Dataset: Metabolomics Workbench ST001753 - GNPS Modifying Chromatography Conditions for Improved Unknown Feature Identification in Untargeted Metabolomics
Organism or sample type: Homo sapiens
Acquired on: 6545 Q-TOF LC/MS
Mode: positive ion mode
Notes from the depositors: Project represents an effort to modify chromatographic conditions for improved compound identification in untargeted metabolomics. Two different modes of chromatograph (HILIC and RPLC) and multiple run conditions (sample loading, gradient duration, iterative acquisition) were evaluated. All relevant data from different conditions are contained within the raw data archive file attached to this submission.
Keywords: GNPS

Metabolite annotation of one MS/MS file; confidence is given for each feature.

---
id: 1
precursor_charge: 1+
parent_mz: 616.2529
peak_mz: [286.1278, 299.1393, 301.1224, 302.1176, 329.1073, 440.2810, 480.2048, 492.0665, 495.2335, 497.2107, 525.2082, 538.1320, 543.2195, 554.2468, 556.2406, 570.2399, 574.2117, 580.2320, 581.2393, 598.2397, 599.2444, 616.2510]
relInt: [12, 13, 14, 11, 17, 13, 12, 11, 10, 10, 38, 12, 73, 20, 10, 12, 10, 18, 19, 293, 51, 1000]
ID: C34H33F3N5O3+ fits the precursor and fragments; [M+H]+ of C34H32F3N5O3. Structure not assigned.
Assigned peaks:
- 299.1393: C17H19N2O3+
- 480.2048: C33H26N3O+
- 543.2195: C31H29F2N4O3+ (loss of C3H4FN)
- 580.2320: C34H29F3N5O+ (loss of 2 H2O)
- 598.2397: C34H31F3N5O2+ (loss of H2O)
- 616.2510: C34H33F3N5O3+ precursor

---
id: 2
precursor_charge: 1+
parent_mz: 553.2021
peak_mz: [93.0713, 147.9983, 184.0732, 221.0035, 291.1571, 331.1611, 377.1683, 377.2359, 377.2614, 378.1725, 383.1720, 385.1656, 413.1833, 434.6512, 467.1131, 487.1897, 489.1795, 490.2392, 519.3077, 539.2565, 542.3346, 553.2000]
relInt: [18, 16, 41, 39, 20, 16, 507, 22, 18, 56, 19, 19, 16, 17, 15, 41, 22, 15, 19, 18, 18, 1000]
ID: Unassigned.

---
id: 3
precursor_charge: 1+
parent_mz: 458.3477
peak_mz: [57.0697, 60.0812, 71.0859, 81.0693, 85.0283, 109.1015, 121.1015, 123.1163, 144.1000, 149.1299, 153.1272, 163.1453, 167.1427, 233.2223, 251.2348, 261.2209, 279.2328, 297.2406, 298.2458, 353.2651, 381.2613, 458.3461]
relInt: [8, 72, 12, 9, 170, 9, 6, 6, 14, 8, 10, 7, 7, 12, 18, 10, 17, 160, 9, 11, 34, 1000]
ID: CAR 18:1;O2, C25H47NO6, [M+H]+; acylcarnitine by its class-specific fragments. The places of the oxygens and of any double bond are not determined.
Assigned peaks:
- 57.0697: C4H9+
- 60.0812: C3H10N+
- 71.0859: C5H11+
- 81.0693: C6H9+
- 85.0283: C4H5O2+
- 109.1015: C8H13+
- 153.1272: C10H17O+
- 297.2406: C18H33O3+
- 381.2613: C22H37O5+ (loss of C3H11NO)
- 458.3461: C25H48NO6+ precursor

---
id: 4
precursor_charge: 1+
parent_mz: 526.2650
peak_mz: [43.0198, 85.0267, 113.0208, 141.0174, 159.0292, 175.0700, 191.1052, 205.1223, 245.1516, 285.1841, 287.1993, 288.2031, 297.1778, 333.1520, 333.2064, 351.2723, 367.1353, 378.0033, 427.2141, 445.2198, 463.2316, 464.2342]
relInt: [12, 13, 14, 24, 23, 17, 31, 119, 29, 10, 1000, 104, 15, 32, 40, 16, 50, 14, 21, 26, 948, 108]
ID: Ion C26H40NO10+, likely [M+NH4]+ of C26H36O10; structure open.
Assigned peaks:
- 205.1223: C13H17O2+
- 287.1993: C19H27O2+
- 333.2064: C20H29O4+
- 463.2316: C25H35O8+ (loss of CH5NO2)

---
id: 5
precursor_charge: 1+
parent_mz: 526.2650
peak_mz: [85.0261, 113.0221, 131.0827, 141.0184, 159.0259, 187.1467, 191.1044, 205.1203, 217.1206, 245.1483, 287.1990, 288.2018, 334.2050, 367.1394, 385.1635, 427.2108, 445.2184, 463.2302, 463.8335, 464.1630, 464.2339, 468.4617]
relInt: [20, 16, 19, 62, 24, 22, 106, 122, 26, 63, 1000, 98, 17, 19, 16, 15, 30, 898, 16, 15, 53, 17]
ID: Not annotated.

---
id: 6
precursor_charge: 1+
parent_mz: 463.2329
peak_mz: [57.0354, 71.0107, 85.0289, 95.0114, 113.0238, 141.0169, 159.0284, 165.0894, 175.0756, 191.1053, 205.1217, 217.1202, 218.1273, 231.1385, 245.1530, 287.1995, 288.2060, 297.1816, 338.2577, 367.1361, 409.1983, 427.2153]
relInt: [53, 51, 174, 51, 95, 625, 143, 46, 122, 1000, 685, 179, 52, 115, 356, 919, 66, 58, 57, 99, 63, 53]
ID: Composition C25H35O8+; not identified further.
Assigned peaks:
- 85.0289: C4H5O2+
- 113.0238: C5H5O3+
- 159.0284: C6H7O5+
- 175.0756: C11H11O2+
- 191.1053: C12H15O2+
- 205.1217: C13H17O2+
- 245.1530: C16H21O2+
- 287.1995: C19H27O2+
- 409.1983: C25H29O5+ (loss of 3 H2O)

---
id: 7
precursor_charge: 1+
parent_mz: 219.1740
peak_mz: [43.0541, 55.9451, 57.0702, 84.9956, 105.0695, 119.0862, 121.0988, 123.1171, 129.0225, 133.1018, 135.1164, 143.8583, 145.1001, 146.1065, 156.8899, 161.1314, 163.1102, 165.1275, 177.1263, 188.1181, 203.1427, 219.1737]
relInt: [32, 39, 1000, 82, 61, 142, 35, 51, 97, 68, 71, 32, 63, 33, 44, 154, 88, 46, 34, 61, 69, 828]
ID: Composition C15H23O+; not identified further.
Assigned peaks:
- 57.0702: C4H9+
- 105.0695: C8H9+
- 119.0862: C9H11+
- 123.1171: C9H15+ (loss of C6H8O)
- 133.1018: C10H13+ (loss of C5H10O)
- 135.1164: C10H15+ (loss of C5H8O)
- 145.1001: C11H13+ (loss of C4H10O)
- 161.1314: C12H17+ (loss of C3H6O)
- 165.1275: C11H17O+ (loss of C4H6)
- 203.1427: C14H19O+ (loss of CH4)
- 219.1737: C15H23O+ precursor
Chance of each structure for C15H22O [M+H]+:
- C=C1C=C(C(C)(C)C)C(=O)C(C(C)(C)C)=C1: 0.17
- 3,5-Di-tert-butylbenzaldehyde, CC(C)(C)c1cc(C=O)cc(C(C)(C)C)c1: 0.05
- none of these: 0.78

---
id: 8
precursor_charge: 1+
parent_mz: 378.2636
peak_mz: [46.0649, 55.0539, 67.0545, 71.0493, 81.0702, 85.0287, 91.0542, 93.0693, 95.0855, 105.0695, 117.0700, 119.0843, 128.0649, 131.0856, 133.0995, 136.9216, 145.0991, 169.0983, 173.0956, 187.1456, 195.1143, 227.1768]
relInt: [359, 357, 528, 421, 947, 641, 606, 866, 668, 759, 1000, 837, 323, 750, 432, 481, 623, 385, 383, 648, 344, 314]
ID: Composition C22H36NO4+; not identified further.
Assigned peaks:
- 55.0539: C4H7+
- 67.0545: C5H7+
- 71.0493: C4H7O+
- 81.0702: C6H9+
- 85.0287: C4H5O2+
- 91.0542: C7H7+
- 93.0693: C7H9+
- 95.0855: C7H11+
- 105.0695: C8H9+
- 117.0700: C9H9+
- 119.0843: C9H11+
- 131.0856: C10H11+
- 173.0956: C12H13O+
